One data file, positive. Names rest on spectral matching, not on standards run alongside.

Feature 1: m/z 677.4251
strong (>30%): 86.0966 [C5H12N+] 120.0808 [C8H10N+] 185.1652 [C10H21N2O+] 213.1602 [C11H21N2O2+] 217.0974 [C12H13N2O2+] 316.1656 [C17H22N3O3+] 334.1764 [C17H24N3O4+]
medium (5-30%): 157.1340 [C8H17N2O+] 185.1289 [C9H17N2O2+] 187.1086 [C8H15N2O3+] 207.1132 [C11H15N2O2+] 231.1713 [C11H23N2O3+] 233.1653 [C14H21N2O+] 235.1089 [C12H15N2O3+] 247.1441 [C14H19N2O2+] 261.1605 [C15H21N2O2+] 268.1661 [C13H22N3O3+] 271.1459 289.1562 [C16H21N2O3+] 300.1932 381.2487 399.2631 419.2661 429.2508 447.2620 518.3327 [C27H44N5O5+] 528.3198 [C28H42N5O5+] 546.3300 [C28H44N5O6+]
Result: Ion C34H57N6O8+, likely [M+H]+ of C34H56N6O8; structure open. RT = 334 s

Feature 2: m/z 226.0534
strong (>30%): 120.0445 [C7H6NO+] 178.0322 [C9H8NOS+] 208.0428 [C10H10NO2S+] 226.0534 [precursor]
medium (5-30%): 190.0322 [C10H8NOS+]
weak (<5%): 161.9695
Result: Ion C10H12NO3S+, likely [M+H]+ of C10H11NO3S; structure open. RT = 348 s.
Chance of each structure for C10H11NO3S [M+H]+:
OCC1N=C(c2ccccc2O)SC1O (in silico): 0.05
Oc1ccccc1C1=NC(C(O)O)CS1 (in silico): 0.04
OCC1(O)CSC(c2ccccc2O)=N1 (in silico): 0.03
something else: 0.88

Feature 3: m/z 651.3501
strong (>30%): 159.0919 [C10H11N2+]
medium (5-30%): 86.0966 [C5H12N+] 120.0806 [C8H10N+] 130.0654 [C9H8N+] 132.0811 [C9H10N+] 136.0759 [C8H10NO+] 141.1023 [C7H13N2O+] 249.1601 [C14H21N2O2+] 255.1494 [C16H19N2O+] 272.1760 [C16H22N3O+] 277.1552 [C15H21N2O3+] 300.1710 [C17H22N3O2+] 375.2031 [C19H27N4O4+] 463.2345 [C26H31N4O4+]
weak (<5%): 127.0867 169.0972 170.0601 [C11H8NO+] 183.1491 187.0869 [C11H11N2O+] 200.1433 358.1764 418.2126 [C25H28N3O3+] 576.3183 [C32H42N5O5+]
Result: Ion C34H47N6O7+, likely [M+H]+ of C34H46N6O7; structure open. RT = 322 s

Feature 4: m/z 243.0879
strong (>30%): 243.0878 [precursor]
medium (5-30%): 172.0870 [C10H10N3+] 216.0770 [C11H10N3O2+]
weak (<5%): 174.1026 190.0972 198.0661 [C11H8N3O+] 200.0819 [C11H10N3O+] 218.0923
Result: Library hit: lumichrome; C12H10N4O2; [M+H]+; Cc1cc2nc3[nH]c(=O)[nH]c(=O)c3nc2cc1C. RT = 328 s

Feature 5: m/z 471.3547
strong (>30%): 86.0966 [C5H12N+] 199.1807 [C11H23N2O+] 227.1757 [C12H23N2O2+] 245.1863 [C12H25N2O3+]
medium (5-30%): 340.2601 [C18H34N3O3+]
Result: Ion C24H47N4O5+, likely [M+H]+ of C24H46N4O5; structure open. RT = 321 s

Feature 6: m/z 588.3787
strong (>30%): 86.0966 [C5H12N+] 120.0807 [C8H10N+] 159.0916 [C10H11N2+] 169.1333 [C9H17N2O+] 183.1491 [C10H19N2O+] 185.1652 [C10H21N2O+] 211.1443 [C11H19N2O2+] 217.1351 245.1297 [C14H17N2O2+] 358.2150 [C22H30O4+•] 588.3732 [precursor]
medium (5-30%): 130.0655 [C9H8N+] 160.0953 172.1157 197.1287 [C10H17N2O2+] 199.1809 [C11H23N2O+] 213.1602 [C11H21N2O2+] 229.1547 [C11H21N2O3+] 231.1705 [C11H23N2O3+] 233.1664 265.1551 [C14H21N2O3+] 310.2134 [C16H28N3O3+] 328.2238 [C16H30N3O4+] 344.1990 [C21H28O4+•] 362.2074 [C19H28N3O4+] 376.2225 [C20H30N3O4+] 429.2869 [C24H37N4O3+] 457.2819 [C25H37N4O4+]
Result: Ion C31H50N5O6+, likely [M+H]+ of C31H49N5O6; structure open. Likely class: Polypeptides. RT = 330 s

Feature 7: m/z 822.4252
strong (>30%): 86.0966 [C5H12N+] 201.1235 [C9H17N2O3+]
medium (5-30%): 169.0971 [C8H13N2O2+] 187.1081 [C8H15N2O3+] 187.1442 [C9H19N2O2+] 189.0874 [C7H13N2O4+] 199.0715 [C8H11N2O4+] 215.1033 215.1388 [C10H19N2O3+] 217.0823 [C8H13N2O5+] 229.1186 [C10H17N2O4+] 279.1704 [C15H23N2O3+] 283.1657 284.1604 [C13H22N3O4+] 298.1397 [C13H20N3O5+] 312.1557 328.1873 330.1662 344.1443 427.1833 431.1763 443.2082 445.1924 526.2517 540.2665 544.2615 [C23H38N5O10+] 639.3370 657.3465
Result: Ion C38H60N7O13+, likely [M+H]+ of C38H59N7O13; structure open. RT = 328 s

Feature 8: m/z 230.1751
strong (>30%): 166.1592 [C11H20N+] 184.1697 [C11H22NO+] 230.1749 [precursor]
medium (5-30%): 81.0701 [C6H9+] 83.0857 [C6H11+] 93.0700 [C7H9+] 107.0854 [C8H11+] 149.1326 [C11H17+] 212.1647 [C12H22NO2+]
weak (<5%): 79.0543 [C6H7+] 88.0392 95.0853 109.1011 [C8H13+] 121.1011 167.1428 168.1745 [C11H22N+]
Result: The ion is C12H24NO3+. RT = 342 s

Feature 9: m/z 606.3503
strong (>30%): 86.0966 [C5H12N+] 120.0808 [C8H10N+] 235.1078 [C12H15N2O3+] 263.1029 [C13H15N2O4+] 362.1712 [C18H24N3O5+]
medium (5-30%): 104.0531 185.1647 [C10H21N2O+] 187.1092 191.1187 [C11H15N2O+] 213.1611 217.0975 [C12H13N2O2+] 217.1368 233.1644 [C14H21N2O+] 245.0897 [C10H15NO6+•] 245.1328 [C19H17+] 245.1862 [C12H25N2O3+] 298.1540 [C17H20N3O2+] 316.1664 [C17H22N3O3+] 328.1884 334.1778 344.1598 [C18H22N3O4+] 360.1155 [C12H18N5O8+] 413.1831 429.2493 447.2628 459.1873 475.2570 491.2262 [C24H33N3O8+•]
Result: Ion C30H48N5O8+, likely [M+H]+ of C30H47N5O8; structure open. Likely class: Carboxylic acids and derivatives. RT = 321 s

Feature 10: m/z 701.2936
strong (>30%): 159.0919 [C10H11N2+] 235.1079 [C12H15N2O3+] 263.1028 [C13H15N2O4+] 334.1401 [C16H20N3O5+]
medium (5-30%): 99.0554 [C4H7N2O+] 120.0809 [C8H10N+] 130.0652 [C9H8N+] 132.0808 [C9H10N+] 144.0810 [C10H10N+] 187.0866 [C11H11N2O+] 230.1290 [C13H16N3O+] 258.1240 [C14H16N3O2+] 351.1344 368.1612 [C20H22N3O4+]
weak (<5%): 136.0758 170.0603 [C11H8NO+] 175.0867 475.1972 520.2192 [C27H30N5O6+]
Result: Ion C36H41N6O9+, likely [M+H]+ of C36H40N6O9; structure open. RT = 324 s.
Chance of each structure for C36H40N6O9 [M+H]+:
CC(NC(=O)C(Cc1ccccc1)NC(=O)C(N)CC(=O)O)C(=O)NC(Cc1c[nH]c2ccccc12)C(=O)NC(Cc1ccc(O)cc1)C(=O)O (in silico): 0.22
something else: 0.78

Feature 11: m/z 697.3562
strong (>30%): 86.0966 [C5H12N+] 120.0809 [C8H10N+] 177.1024 [C10H13N2O+] 229.1186 [C10H17N2O4+] 286.1401 [C12H20N3O5+] 320.1246 [C15H18N3O5+] 387.2034 405.2135 419.1932 [C20H27N4O6+]
medium (5-30%): 166.0868 [C9H12NO2+] 183.1130 [C9H15N2O2+] 185.1649 [C10H21N2O+] 188.1434 [C13H18N+] 201.1234 [C9H17N2O3+] 205.0976 [C11H13N2O2+] 219.1493 [C13H19N2O+] 265.1543 [C14H21N2O3+] 274.1185 [C14H16N3O3+] 292.1291 [C14H18N3O4+] 302.1137 [C15H16N3O4+] 304.1652 [C16H22N3O3+] 331.1659 433.2084 [C21H29N4O6+] 504.2813 [C25H38N5O6+] 532.2765 [C26H38N5O7+]
weak (<5%): 275.1028 [C14H15N2O4+] 328.1878 [C15H26N3O5+] 388.1872 [C20H26N3O5+]
Result: Ion C35H49N6O9+, likely [M+H]+ of C35H48N6O9; structure open. RT = 330 s

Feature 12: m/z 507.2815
strong (>30%): 86.0966 [C5H12N+] 120.0809 [C8H10N+] 201.1236 [C9H17N2O3+] 229.1186 [C10H17N2O4+] 279.1707 [C15H23N2O3+]
medium (5-30%): 183.1127 [C9H15N2O2+]
weak (<5%): 141.1027 166.0869 [C9H12NO2+] 233.1661 [C14H21N2O+] 342.2030 [C16H28N3O5+] 376.1865 [C19H26N3O5+]
Result: Ion C25H39N4O7+, likely [M+H]+ of C25H38N4O7; structure open. RT = 324 s

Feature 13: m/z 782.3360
strong (>30%): 130.0653 [C9H8N+] 136.0759 [C8H10NO+] 274.1188 [C14H16N3O3+] 284.1034 [C15H14N3O3+] 302.1141 417.1408 488.1783
medium (5-30%): 88.0394 [C3H6NO2+] 132.0809 [C9H10N+] 143.0452 [C5H7N2O3+] 158.0839 159.0769 [C6H11N2O3+] 159.0918 [C10H11N2+] 169.0761 [C11H9N2+] 185.0558 [C7H9N2O4+] 187.0714 [C7H11N2O4+] 187.0870 [C11H11N2O+] 207.1130 [C11H15N2O2+] 235.1082 [C12H15N2O3+] 239.0814 [C14H11N2O2+] 256.1091 [C14H14N3O2+] 285.0871 [C15H13N2O4+] 295.1656 300.0830 350.1339 399.1299 623.2452 [C30H35N6O9+] 651.2430
Result: Ion C37H48N7O12+, likely [M+H]+ of C37H47N7O12; structure open. RT = 323 s

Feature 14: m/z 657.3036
strong (>30%): 120.0809 [C8H10N+] 187.0867 [C11H11N2O+] 246.1239 [C13H16N3O2+] 274.1189 [C14H16N3O3+]
medium (5-30%): 115.0502 [C4H7N2O2+] 130.0651 [C9H8N+] 132.0808 [C9H10N+] 159.0919 [C10H11N2+] 166.0865 [C9H12NO2+] 191.1181 [C11H15N2O+] 219.1131 [C12H15N2O2+] 237.1234 [C12H17N2O3+] 304.1292 [C15H18N3O4+] 384.1917 [C21H26N3O4+] 421.1876 [C23H25N4O4+] 492.2251 [C26H30N5O5+]
weak (<5%): 85.0399 86.0965 89.0599 169.0763 183.0918 [C12H11N2+] 229.0979 [C13H13N2O2+] 256.1093 474.2138
Result: Ion C35H41N6O7+, likely [M+H]+ of C35H40N6O7; structure open. RT = 339 s.
Chance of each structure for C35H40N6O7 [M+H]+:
CC(NC(=O)C(Cc1ccccc1)NC(=O)C(Cc1c[nH]c2ccccc12)NC(=O)C(N)CO)C(=O)NC(Cc1ccccc1)C(=O)O (in silico): 0.20
something else: 0.80

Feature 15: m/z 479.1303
strong (>30%): 238.0712 [C11H12NO5+]
medium (5-30%): 137.0234 [C7H5O3+] 178.0500 [C9H8NO3+] 196.0605 [C9H10NO4+] 224.0556 [C10H10NO5+]
weak (<5%): 120.0656 150.0551 [C8H8NO2+] 171.0766
Result: The ion is C21H23N2O11+. RT = 346 s

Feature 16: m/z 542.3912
strong (>30%): 86.0966 [C5H12N+] 157.1338 [C8H17N2O+] 185.1285 [C9H17N2O2+] 199.1805 [C11H23N2O+] 227.1757 [C12H23N2O2+] 298.2128 [C15H28N3O3+]
medium (5-30%): 120.0810 [C8H10N+] 245.1869 [C12H25N2O3+] 253.1911 [C14H25N2O2+] 383.3016 [C20H39N4O3+] 411.2971 [C21H39N4O4+]
weak (<5%): 227.1961 293.9892 340.2606 [C18H34N3O3+] 355.9713
Result: Ion C27H52N5O6+, likely [M+H]+ of C27H51N5O6; structure open. RT = 328 s

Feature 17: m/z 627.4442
strong (>30%): 86.0966 [C5H12N+] 143.1180 [C7H15N2O+] 171.1129 [C8H15N2O2+] 185.1651 [C10H21N2O+] 213.1601 [C11H21N2O2+] 270.1816 [C13H24N3O3+] 284.1969 [C14H26N3O3+] 355.2704 [C18H35N4O3+] 383.2645 [C19H35N4O4+]
medium (5-30%): 78.0562 120.0807 [C8H10N+] 185.1289 [C9H17N2O2+] 199.1805 [C11H23N2O+] 211.1448 [C11H19N2O2+] 213.1810 225.1588 [C10H19N5O+•] 227.1753 [C12H23N2O2+] 239.1758 [C13H23N2O2+] 245.1870 [C12H25N2O3+] 298.2118 312.1922 [C15H26N3O4+] 312.2230 312.2525 397.2806 [C20H37N4O4+] 496.3492 [C25H46N5O5+]
weak (<5%): 122.9210 403.8042 468.3577 [C29H46N3O2+]
Result: Ion C31H59N6O7+, likely [M+H]+ of C31H58N6O7; structure open. RT = 325 s

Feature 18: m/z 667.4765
strong (>30%): 86.0966 [C5H12N+] 183.1493 [C10H19N2O+] 211.1442 [C11H19N2O2+] 324.2284 [C17H30N3O3+] 455.3222 [C23H43N4O5+]
medium (5-30%): 120.0807 [C8H10N+] 185.1649 [C10H21N2O+] 197.1287 [C10H17N2O2+] 199.1802 [C11H23N2O+] 213.1600 [C11H21N2O2+] 227.1746 245.1863 [C12H25N2O3+] 310.2120 [C16H28N3O3+] 342.2405 395.3028 [C21H39N4O3+] 409.3172 423.2965 [C22H39N4O4+] 437.3141 536.3790 [C28H50N5O5+] 667.4747 [precursor]
weak (<5%): 169.1338 201.1234 312.2201 312.2493 508.3900
Result: Ion C34H63N6O7+, likely [M+H]+ of C34H62N6O7; structure open. RT = 342 s

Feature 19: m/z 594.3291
strong (>30%): 136.0758 [C8H10NO+] 159.0918 [C10H11N2+] 301.1549 [C17H21N2O3+] 318.1814 [C17H24N3O3+]
medium (5-30%): 86.0966 [C5H12N+] 130.0652 [C9H8N+] 132.0808 [C9H10N+] 144.0808 [C10H10N+] 170.0601 [C11H8NO+] 249.1600 [C14H21N2O2+] 277.1550 [C15H21N2O3+]
weak (<5%): 141.1023 187.0864 272.1758 273.1603 300.1707 463.2338 [C26H31N4O4+]
Result: Ion C32H44N5O6+, likely [M+H]+ of C32H43N5O6; structure open. Likely class: Polypeptides. RT = 335 s.
Chance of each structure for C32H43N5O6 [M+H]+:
CC(C)CC(NC(=O)C(Cc1c[nH]c2ccccc12)NC(=O)C(CC(C)C)NC(=O)C(N)Cc1ccc(O)cc1)C(=O)O (in silico): 0.06
CCC(C)C(NC(=O)C(Cc1c[nH]c2ccccc12)NC(=O)C(CC(C)C)NC(=O)C(N)Cc1ccc(O)cc1)C(=O)O (in silico): 0.04
something else: 0.90

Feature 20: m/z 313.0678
strong (>30%): 190.0322 [C10H8NOS+] 295.0571 [C13H15N2O2S2+]
medium (5-30%): 114.0373 [C5H8NS+] 142.0322 [C6H8NOS+] 173.0710 [C10H9N2O+] 176.0200 [C6H10NOS2+] 208.0429 [C10H10NO2S+] 248.9007 313.0677 [precursor]
weak (<5%): 224.0201 [C10H10NOS2+] 261.0695
Result: Ion C13H17N2O3S2+, likely [M+H]+ of C13H16N2O3S2; structure open. RT = 348 s.
Chance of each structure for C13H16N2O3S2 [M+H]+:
Oc1ccccc1C1=NC(C2NC(C(O)O)CS2)CS1 (in silico): 0.18
something else: 0.82

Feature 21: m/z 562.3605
strong (>30%): 86.0966 [C5H12N+] 120.0809 [C8H10N+] 185.1649 [C10H21N2O+] 213.1599 [C11H21N2O2+] 284.1972 [C14H26N3O3+]
medium (5-30%): 143.1177 [C7H15N2O+] 157.1339 [C8H17N2O+] 159.0917 [C10H11N2+] 171.1130 [C8H15N2O2+] 185.1289 [C9H17N2O2+] 191.1179 [C11H15N2O+] 199.1805 [C11H23N2O+] 219.1135 [C12H15N2O2+] 227.1750 [C12H23N2O2+] 233.1653 [C14H21N2O+] 261.1603 [C15H21N2O2+] 279.1702 [C15H23N2O3+] 318.1811 [C17H24N3O3+] 332.1980 [C18H26N3O3+] 397.2808 [C20H37N4O4+] 403.2704 [C22H35N4O3+] 431.2642 [C23H35N4O4+]
weak (<5%): 166.0864 [C9H12NO2+] 239.1752 245.1866 [C12H25N2O3+] 298.2121 312.2103 350.2072 [C18H28N3O4+]
Result: Ion C29H48N5O6+, likely [M+H]+ of C29H47N5O6; structure open. RT = 322 s

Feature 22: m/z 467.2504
strong (>30%): 262.1553 [C14H20N3O2+] 290.1502 [C15H20N3O3+] 308.1606 [C15H22N3O4+] 318.1453 [C16H20N3O4+]
medium (5-30%): 165.1024 [C9H13N2O+] 179.1181 [C10H15N2O+] 181.0973 [C9H13N2O2+] 183.1130 [C9H15N2O2+] 193.0971 [C10H13N2O2+] 207.1131 [C11H15N2O2+] 209.0920 [C10H13N2O3+] 234.1601 [C13H20N3O+] 236.1392 [C12H18N3O2+] 264.1340 [C13H18N3O3+] 280.1658 [C14H22N3O3+] 325.0683 326.0705 335.1713 [C16H23N4O4+] 336.1558 [C16H22N3O5+] 403.2351 [C21H31N4O4+] 449.2391 [C22H33N4O6+]
weak (<5%): 86.0966 [C5H12N+] 125.0711 211.1083 [C10H15N2O3+] 264.1707 294.0443 342.2018 467.2509 [precursor]
Result: The ion is C22H35N4O7+. RT = 340 s

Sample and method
Organism: Escherichia coli
MS platform: Q Exactive
Strain: Nissle
Treatment: domoic acid
Method: chelomics
Material: culture extract
Dataset: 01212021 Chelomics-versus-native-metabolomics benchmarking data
Tags: siderophore, benchmarking, metal-binding, domoic acid
Accession: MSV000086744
